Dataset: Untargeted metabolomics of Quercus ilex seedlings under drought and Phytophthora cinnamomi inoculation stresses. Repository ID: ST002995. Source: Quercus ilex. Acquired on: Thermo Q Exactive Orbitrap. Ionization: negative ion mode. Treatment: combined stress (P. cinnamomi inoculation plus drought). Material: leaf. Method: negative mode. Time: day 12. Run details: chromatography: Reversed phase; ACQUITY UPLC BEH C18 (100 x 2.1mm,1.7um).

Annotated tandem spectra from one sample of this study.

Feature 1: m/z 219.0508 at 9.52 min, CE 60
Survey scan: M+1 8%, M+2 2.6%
69.034  16 C4H5O-
71.014  18 C3H3O2-
78.959  18
90.973  19
93.035  100 C6H5O-
99.926  28
116.928  22
173.046  39 C7H9O5- (loss of CH2O2)
191.058  23
The ion is C8H11O7-. Class: Organooxygen compounds. Estimated probability 1.00.

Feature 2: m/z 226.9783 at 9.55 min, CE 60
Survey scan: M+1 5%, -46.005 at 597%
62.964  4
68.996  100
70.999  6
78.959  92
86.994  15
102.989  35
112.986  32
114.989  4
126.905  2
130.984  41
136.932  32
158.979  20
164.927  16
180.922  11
Unknown.

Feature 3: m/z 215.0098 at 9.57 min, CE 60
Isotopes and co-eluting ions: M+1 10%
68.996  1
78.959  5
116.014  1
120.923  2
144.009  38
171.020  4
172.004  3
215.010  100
C10H3N2O4-; most likely C10H4N2O4 as [M-H]-. No structure assigned. Estimated probability 0.99.
Chance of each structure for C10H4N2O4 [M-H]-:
- pyrrolo[3,4-f]isoindole-1,3,5,7-tetrone, O=c1[nH]c(=O)c2cc3c(=O)[nH]c(=O)c3cc12 (49%)
- pyrrolo[3,4-e]isoindole-1,3,6,8-tetrone, O=c1[nH]c(=O)c2c1ccc1c(=O)[nH]c(=O)c12 (11%)
- 3,5-diiminofuro[3,4-f][2]benzofuran-1,7-dione, N=c1oc(=O)c2cc3c(=O)oc(=N)c3cc12 (4%)
- not listed (36%)

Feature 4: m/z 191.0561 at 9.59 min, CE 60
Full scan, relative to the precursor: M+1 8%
58.959  4
59.014  10 C2H3O2- acetate or sugar cross-ring ion
67.019  3 C4H3O-
69.035  3 C4H5O-
71.014  5 C3H3O2-
73.030  2 C3H5O2-
81.035  4 C5H5O-
83.050  3 C5H7O-
85.030  52 C4H5O2-
87.009  8 C3H3O3-
93.035  20 C6H5O- (loss of CH6O5)
99.045  2 C5H7O2- (loss of C2H4O4)
102.949  8
109.029  4 C6H5O2- (loss of CH6O4)
111.045  2 C6H7O2- (loss of CH4O4)
127.040  5 C6H7O3- (loss of CH2O2 + H2O)
173.046  2 C7H9O5- (loss of H2O)
191.056  100 precursor
[M-H]-, C7H12O6, O=C(O)C1(O)CC(O)C(O)C(O)C1, Quinic acid [level 2] May be an in-source fragment of 1.

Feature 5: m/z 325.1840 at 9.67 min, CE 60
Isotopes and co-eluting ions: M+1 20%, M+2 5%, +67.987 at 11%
79.957  11
119.050  5 C8H7O-
133.066  16 C9H9O-
183.012  25 C8H7O3S-
184.020  3
197.028  100 C9H9O3S-
198.036  11 C9H10O3S-•
211.043  4 C10H11O3S-
325.185  82 precursor
C18H29O3S-; most likely C18H30O3S as [M-H]-. No structure assigned. Class: Benzene and substituted derivatives. Estimated probability 0.99.
Chance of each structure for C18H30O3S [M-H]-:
- 4-dodecan-3-ylbenzenesulfonic acid, CCCCCCCCCC(CC)c1ccc(S(=O)(=O)O)cc1 (13%)
- not listed (87%)

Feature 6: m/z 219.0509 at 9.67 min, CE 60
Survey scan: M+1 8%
67.019  24 C4H3O-
69.975  14
78.959  28
79.958  16
93.035  100 C6H5O-
140.171  16
173.046  47 C7H9O5- (loss of CH2O2)
The ion is C8H11O7-. Class: Organooxygen compounds. Estimated probability 0.99.

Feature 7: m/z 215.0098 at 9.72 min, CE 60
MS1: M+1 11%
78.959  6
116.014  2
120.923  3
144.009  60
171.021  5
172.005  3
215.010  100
C10H3N2O4-; most likely C10H4N2O4 as [M-H]-. No structure assigned. Estimated probability 0.99.
Chance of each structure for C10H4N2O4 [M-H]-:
- pyrrolo[3,4-f]isoindole-1,3,5,7-tetrone, O=c1[nH]c(=O)c2cc3c(=O)[nH]c(=O)c3cc12 (49%)
- pyrrolo[3,4-e]isoindole-1,3,6,8-tetrone, O=c1[nH]c(=O)c2c1ccc1c(=O)[nH]c(=O)c12 (11%)
- 3,5-diiminofuro[3,4-f][2]benzofuran-1,7-dione, N=c1oc(=O)c2cc3c(=O)oc(=N)c3cc12 (4%)
- not listed (36%)

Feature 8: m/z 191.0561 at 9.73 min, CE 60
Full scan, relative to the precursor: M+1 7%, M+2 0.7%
58.959  3
59.014  9 C2H3O2- acetate or sugar cross-ring ion
67.019  3 C4H3O-
69.034  3 C4H5O-
71.014  5 C3H3O2-
73.029  3 C3H5O2-
81.035  3 C5H5O-
83.050  3 C5H7O-
85.030  52 C4H5O2-
87.009  9 C3H3O3-
93.035  17 C6H5O- (loss of CH6O5)
99.045  3 C5H7O2- (loss of C2H4O4)
102.949  6
109.030  6 C6H5O2- (loss of CH6O4)
111.045  3 C6H7O2- (loss of CH4O4)
127.040  6 C6H7O3- (loss of CH2O2 + H2O)
173.046  2 C7H9O5- (loss of H2O)
191.056  100 precursor
[M-H]-, C7H12O6, O=C(O)C1(O)CC(O)C(O)C(O)C1, Quinic acid [level 2]

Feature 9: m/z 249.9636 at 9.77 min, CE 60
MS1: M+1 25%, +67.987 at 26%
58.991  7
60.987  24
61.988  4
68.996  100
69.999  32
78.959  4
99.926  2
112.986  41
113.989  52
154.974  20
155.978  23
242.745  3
Not annotated.

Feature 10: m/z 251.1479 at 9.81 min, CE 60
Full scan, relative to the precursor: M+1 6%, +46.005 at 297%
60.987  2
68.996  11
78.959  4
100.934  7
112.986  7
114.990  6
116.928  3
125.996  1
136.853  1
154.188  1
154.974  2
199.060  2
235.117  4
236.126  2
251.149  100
Unassigned.

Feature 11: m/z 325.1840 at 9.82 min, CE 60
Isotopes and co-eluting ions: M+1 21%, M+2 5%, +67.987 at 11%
79.957  10
119.050  5 C8H7O-
133.066  18 C9H9O-
183.012  23 C8H7O3S-
184.020  2
197.028  100 C9H9O3S-
198.036  12 C9H10O3S-•
211.044  4
325.185  80 precursor
C18H29O3S-; most likely C18H30O3S as [M-H]-. No structure assigned. Class: Benzene and substituted derivatives. Estimated probability 0.99.
Chance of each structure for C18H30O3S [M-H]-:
- 4-dodecan-3-ylbenzenesulfonic acid, CCCCCCCCCC(CC)c1ccc(S(=O)(=O)O)cc1 (13%)
- not listed (87%)

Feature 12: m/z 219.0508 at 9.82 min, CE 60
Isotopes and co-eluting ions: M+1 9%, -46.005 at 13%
67.019  19 C4H3O-
78.959  22
87.008  16 C3H3O3-
93.035  100 C6H5O-
99.926  26
146.098  17
173.045  34 C7H9O5- (loss of CH2O2)
The ion is C8H11O7-. Class: Organooxygen compounds. Estimated probability 0.99.

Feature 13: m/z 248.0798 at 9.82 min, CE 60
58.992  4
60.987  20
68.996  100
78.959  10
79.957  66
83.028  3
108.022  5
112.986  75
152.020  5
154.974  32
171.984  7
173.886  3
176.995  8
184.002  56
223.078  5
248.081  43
No confident match or formula.

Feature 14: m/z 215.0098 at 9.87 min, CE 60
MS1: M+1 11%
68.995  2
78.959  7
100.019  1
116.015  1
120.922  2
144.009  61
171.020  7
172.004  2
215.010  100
C10H3N2O4-; most likely C10H4N2O4 as [M-H]-. No structure assigned. Estimated probability 0.99.
Chance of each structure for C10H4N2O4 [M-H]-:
- pyrrolo[3,4-f]isoindole-1,3,5,7-tetrone, O=c1[nH]c(=O)c2cc3c(=O)[nH]c(=O)c3cc12 (49%)
- pyrrolo[3,4-e]isoindole-1,3,6,8-tetrone, O=c1[nH]c(=O)c2c1ccc1c(=O)[nH]c(=O)c12 (11%)
- 3,5-diiminofuro[3,4-f][2]benzofuran-1,7-dione, N=c1oc(=O)c2cc3c(=O)oc(=N)c3cc12 (4%)
- not listed (36%)

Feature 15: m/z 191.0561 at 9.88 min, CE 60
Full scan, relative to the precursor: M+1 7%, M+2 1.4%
57.035  2 C3H5O-
58.959  3
59.014  7 C2H3O2- acetate or sugar cross-ring ion
67.019  2 C4H3O-
69.035  2 C4H5O-
71.014  4 C3H3O2-
73.029  2 C3H5O2-
81.035  4 C5H5O-
83.050  2 C5H7O-
85.030  44 C4H5O2-
87.009  9 C3H3O3-
93.035  16 C6H5O- (loss of CH6O5)
99.045  1 C5H7O2- (loss of C2H4O4)
102.949  5
109.030  4 C6H5O2- (loss of CH6O4)
111.045  2 C6H7O2- (loss of CH4O4)
127.040  5 C6H7O3- (loss of CH2O2 + H2O)
191.056  100 precursor
[M-H]-, C7H12O6, O=C(O)C1(O)CC(O)C(O)C(O)C1, Quinic acid [level 2]

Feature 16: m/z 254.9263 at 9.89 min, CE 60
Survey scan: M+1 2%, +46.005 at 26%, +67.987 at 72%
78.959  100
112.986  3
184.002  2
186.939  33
Unassigned.

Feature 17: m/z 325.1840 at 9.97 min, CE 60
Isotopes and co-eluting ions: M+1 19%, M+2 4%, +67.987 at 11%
79.957  11
119.050  6 C8H7O-
133.066  16 C9H9O-
183.012  24 C8H7O3S-
184.020  3
197.028  100 C9H9O3S-
198.036  12 C9H10O3S-•
211.044  5 C10H11O3S-
325.185  74 precursor
C18H29O3S-; most likely C18H30O3S as [M-H]-. No structure assigned. Estimated probability 0.99.
Chance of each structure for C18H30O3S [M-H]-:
- 4-dodecan-3-ylbenzenesulfonic acid, CCCCCCCCCC(CC)c1ccc(S(=O)(=O)O)cc1 (13%)
- not listed (87%)

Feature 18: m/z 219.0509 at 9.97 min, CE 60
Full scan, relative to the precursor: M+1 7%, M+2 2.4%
67.019  20 C4H3O-
71.014  22 C3H3O2-
93.035  100 C6H5O-
126.050  14
173.045  42 C7H9O5- (loss of CH2O2)
191.056  21 C7H11O6- (loss of CO)
The ion is C8H11O7-. Estimated probability 1.00.

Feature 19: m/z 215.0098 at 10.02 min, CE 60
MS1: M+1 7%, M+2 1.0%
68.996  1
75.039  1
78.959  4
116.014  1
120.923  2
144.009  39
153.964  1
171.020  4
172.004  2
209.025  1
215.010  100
C10H3N2O4-; most likely C10H4N2O4 as [M-H]-. No structure assigned. Estimated probability 0.99.
Chance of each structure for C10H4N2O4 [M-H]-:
- pyrrolo[3,4-f]isoindole-1,3,5,7-tetrone, O=c1[nH]c(=O)c2cc3c(=O)[nH]c(=O)c3cc12 (49%)
- pyrrolo[3,4-e]isoindole-1,3,6,8-tetrone, O=c1[nH]c(=O)c2c1ccc1c(=O)[nH]c(=O)c12 (11%)
- 3,5-diiminofuro[3,4-f][2]benzofuran-1,7-dione, N=c1oc(=O)c2cc3c(=O)oc(=N)c3cc12 (4%)
- not listed (36%)

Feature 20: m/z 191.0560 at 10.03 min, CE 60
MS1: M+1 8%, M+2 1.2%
58.959  3
59.014  10 C2H3O2- acetate or sugar cross-ring ion
67.019  3 C4H3O-
69.035  2 C4H5O-
71.014  4 C3H3O2-
73.029  3 C3H5O2-
81.034  3 C5H5O-
83.050  3 C5H7O-
85.030  58 C4H5O2-
87.009  10 C3H3O3-
93.035  20 C6H5O- (loss of CH6O5)
102.949  4
108.022  2
109.029  5 C6H5O2- (loss of CH6O4)
111.045  3 C6H7O2- (loss of CH4O4)
127.040  6 C6H7O3- (loss of CH2O2 + H2O)
173.045  2 C7H9O5- (loss of H2O)
191.056  100 precursor
Level 2: Quinic acid | C7H12O6 | [M-H]- | OC1C(O)CC(O)(C(=O)O)CC1O Possibly an in-source product of 18.

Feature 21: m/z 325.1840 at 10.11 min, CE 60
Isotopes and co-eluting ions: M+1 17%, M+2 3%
79.957  11
119.050  5 C8H7O-
133.066  16 C9H9O-
183.012  25 C8H7O3S-
184.020  3
197.028  100 C9H9O3S-
198.036  12 C9H10O3S-•
211.044  4 C10H11O3S-
325.185  85 precursor
C18H29O3S-; most likely C18H30O3S as [M-H]-. No structure assigned. Class: Benzene and substituted derivatives. Estimated probability 0.99.
Chance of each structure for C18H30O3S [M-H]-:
- 4-dodecan-3-ylbenzenesulfonic acid, CCCCCCCCCC(CC)c1ccc(S(=O)(=O)O)cc1 (13%)
- not listed (87%)

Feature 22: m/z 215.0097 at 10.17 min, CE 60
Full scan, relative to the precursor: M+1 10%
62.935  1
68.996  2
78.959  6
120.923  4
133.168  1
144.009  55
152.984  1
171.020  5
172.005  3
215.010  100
C10H3N2O4-; most likely C10H4N2O4 as [M-H]-. No structure assigned. Estimated probability 0.99.
Chance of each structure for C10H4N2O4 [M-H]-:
- pyrrolo[3,4-f]isoindole-1,3,5,7-tetrone, O=c1[nH]c(=O)c2cc3c(=O)[nH]c(=O)c3cc12 (49%)
- pyrrolo[3,4-e]isoindole-1,3,6,8-tetrone, O=c1[nH]c(=O)c2c1ccc1c(=O)[nH]c(=O)c12 (11%)
- 3,5-diiminofuro[3,4-f][2]benzofuran-1,7-dione, N=c1oc(=O)c2cc3c(=O)oc(=N)c3cc12 (4%)
- not listed (36%)

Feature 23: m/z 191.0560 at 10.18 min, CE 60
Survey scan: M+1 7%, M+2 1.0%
58.959  3
59.014  10 C2H3O2- acetate or sugar cross-ring ion
67.019  3 C4H3O-
69.035  3 C4H5O-
71.014  6 C3H3O2-
73.029  3 C3H5O2-
81.035  3 C5H5O-
83.050  3 C5H7O-
85.030  55 C4H5O2-
87.009  10 C3H3O3-
93.035  20 C6H5O- (loss of CH6O5)
99.045  2 C5H7O2- (loss of C2H4O4)
102.949  5
109.030  6 C6H5O2- (loss of CH6O4)
111.045  3 C6H7O2- (loss of CH4O4)
127.040  7 C6H7O3- (loss of CH2O2 + H2O)
173.046  2 C7H9O5- (loss of H2O)
191.056  100 precursor
[M-H]- of Quinic acid (C7H12O6); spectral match. O=C(O)C1(O)CC(O)C(O)C(O)C1

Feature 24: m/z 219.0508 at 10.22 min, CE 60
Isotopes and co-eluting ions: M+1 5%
67.019  27 C4H3O-
93.035  100 C6H5O-
99.927  25
137.026  21
173.046  55 C7H9O5- (loss of CH2O2)
The ion is C8H11O7-. Class: Organooxygen compounds. Estimated probability 1.00.

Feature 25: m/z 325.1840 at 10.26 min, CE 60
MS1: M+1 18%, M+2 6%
79.957  11
119.050  6 C8H7O-
133.066  16 C9H9O-
183.012  30 C8H7O3S-
184.020  4
197.028  100 C9H9O3S-
198.036  11
211.044  4 C10H11O3S-
325.185  86 precursor
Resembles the [M-H]- spectrum of C11-LAS (CCCCCCC(CCCC)c1ccc(S(=O)(=O)O)cc1, m/z 311.1686); the precursor differs by +CH2. (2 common, 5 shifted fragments) So [M-H]- of C18H30O3S. The formula is firmer than the structure.

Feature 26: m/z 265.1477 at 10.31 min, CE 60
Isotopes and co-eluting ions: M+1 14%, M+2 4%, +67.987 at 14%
78.959  3
79.958  11
95.952  3
96.960  100 HO4S-
98.939  3
265.148  28 precursor
[M-H]- of C12H26O4S: Dodecyl sulfate, CCCCCCCCCCCCOS(=O)(=O)O, or an isomer much like it. Class: Organic sulfuric acids and derivatives. Estimated probability 0.91.
Chance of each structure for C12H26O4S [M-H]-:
- Dodecyl sulfate, CCCCCCCCCCCCOS(=O)(=O)O (91%)
- not listed (9%)

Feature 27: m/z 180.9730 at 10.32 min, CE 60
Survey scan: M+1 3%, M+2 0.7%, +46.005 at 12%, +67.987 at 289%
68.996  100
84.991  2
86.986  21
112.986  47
No confident match or formula.

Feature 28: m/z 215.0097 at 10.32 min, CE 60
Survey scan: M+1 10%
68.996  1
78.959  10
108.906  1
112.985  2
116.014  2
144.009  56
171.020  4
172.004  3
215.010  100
C10H3N2O4-; most likely C10H4N2O4 as [M-H]-. No structure assigned. Estimated probability 0.99.
Chance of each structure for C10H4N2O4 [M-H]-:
- pyrrolo[3,4-f]isoindole-1,3,5,7-tetrone, O=c1[nH]c(=O)c2cc3c(=O)[nH]c(=O)c3cc12 (49%)
- pyrrolo[3,4-e]isoindole-1,3,6,8-tetrone, O=c1[nH]c(=O)c2c1ccc1c(=O)[nH]c(=O)c12 (11%)
- 3,5-diiminofuro[3,4-f][2]benzofuran-1,7-dione, N=c1oc(=O)c2cc3c(=O)oc(=N)c3cc12 (4%)
- not listed (36%)

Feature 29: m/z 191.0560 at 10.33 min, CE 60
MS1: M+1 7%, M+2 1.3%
57.035  2 C3H5O-
58.959  2
59.014  9 C2H3O2- acetate or sugar cross-ring ion
67.019  2 C4H3O-
69.034  2 C4H5O-
71.014  5 C3H3O2-
73.030  3 C3H5O2-
81.035  4 C5H5O-
83.050  3 C5H7O-
85.030  55 C4H5O2-
87.009  10 C3H3O3-
93.035  19 C6H5O- (loss of CH6O5)
102.949  6
109.029  4 C6H5O2- (loss of CH6O4)
111.045  3 C6H7O2- (loss of CH4O4)
127.040  7 C6H7O3- (loss of CH2O2 + H2O)
173.045  2 C7H9O5- (loss of H2O)
191.056  100 precursor
Putatively Quinic acid (C7H12O6, [M-H]-): C1(O)(C(=O)O)CC(O)C(O)C(O)C1
